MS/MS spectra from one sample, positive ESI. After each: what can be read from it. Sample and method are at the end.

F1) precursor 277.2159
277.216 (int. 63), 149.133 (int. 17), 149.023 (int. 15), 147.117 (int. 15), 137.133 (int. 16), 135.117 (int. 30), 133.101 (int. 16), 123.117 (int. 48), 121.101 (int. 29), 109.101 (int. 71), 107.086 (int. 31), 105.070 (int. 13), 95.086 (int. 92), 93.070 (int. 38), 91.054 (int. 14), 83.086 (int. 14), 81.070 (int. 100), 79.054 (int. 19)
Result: The ion is C18H29O2+. May be an in-source fragment. Confidence 1.00. Retention time: 5.6 min.
Peak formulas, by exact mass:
277.216 C18H29O2+ precursor
149.133 C11H17+
147.117 C11H15+
137.133 C10H17+
135.117 C10H15+
133.101 C10H13+
123.117 C9H15+
121.101 C9H13+
109.101 C8H13+
107.086 C8H11+
105.070 C8H9+
95.086 C7H11+
93.070 C7H9+
91.054 C7H7+
83.086 C6H11+
81.070 C6H9+
79.054 C6H7+

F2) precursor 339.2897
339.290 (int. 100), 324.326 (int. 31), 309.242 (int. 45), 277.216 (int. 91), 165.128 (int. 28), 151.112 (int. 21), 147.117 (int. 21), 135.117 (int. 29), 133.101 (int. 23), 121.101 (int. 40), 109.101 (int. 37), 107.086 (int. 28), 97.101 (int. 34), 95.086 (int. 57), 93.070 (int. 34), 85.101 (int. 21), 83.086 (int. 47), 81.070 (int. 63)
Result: The ion is C21H39O3+. Confidence 1.00. Retention time: 5.6 min.
Peak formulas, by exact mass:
339.290 C21H39O3+ precursor
309.242 C19H33O3+
277.216 C18H29O2+
165.128 C11H17O+
151.112 C10H15O+
147.117 C11H15+
135.117 C10H15+
133.101 C10H13+
121.101 C9H13+
109.101 C8H13+
107.086 C8H11+
97.101 C7H13+
95.086 C7H11+
93.070 C7H9+
85.101 C6H13+
83.086 C6H11+
81.070 C6H9+

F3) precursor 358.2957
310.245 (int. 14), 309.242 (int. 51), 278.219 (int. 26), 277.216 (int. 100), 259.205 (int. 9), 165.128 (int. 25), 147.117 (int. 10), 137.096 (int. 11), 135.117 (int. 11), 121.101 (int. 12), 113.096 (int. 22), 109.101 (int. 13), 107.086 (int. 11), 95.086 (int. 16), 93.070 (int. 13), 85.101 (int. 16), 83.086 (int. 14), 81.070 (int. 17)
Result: Likely formula C20H36O4 ([M+NH4]+, ion C20H40NO4+). Confidence 0.96. Retention time: 5.6 min.
Peak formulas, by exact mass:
309.242 C19H33O3+
277.216 C18H29O2+
259.205 C18H27O+
165.128 C11H17O+
147.117 C11H15+
137.096 C9H13O+
135.117 C10H15+
121.101 C9H13+
113.096 C7H13O+
109.101 C8H13+
107.086 C8H11+
95.086 C7H11+
93.070 C7H9+
85.101 C6H13+
83.086 C6H11+
81.070 C6H9+
Structure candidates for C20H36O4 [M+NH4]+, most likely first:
dimethyl (E)-octadec-9-enedioate, COC(=O)CCCCCCCC=CCCCCCCCC(=O)OC 0.10
none of these 0.90

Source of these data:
Source: Zea mays with Bacillus subtilis
Mass spectrometer: Q-Exactive
Preparation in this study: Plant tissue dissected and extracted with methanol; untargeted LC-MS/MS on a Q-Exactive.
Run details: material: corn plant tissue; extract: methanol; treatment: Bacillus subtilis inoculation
Dataset: Corn-Bacillus Interaction V
Tags: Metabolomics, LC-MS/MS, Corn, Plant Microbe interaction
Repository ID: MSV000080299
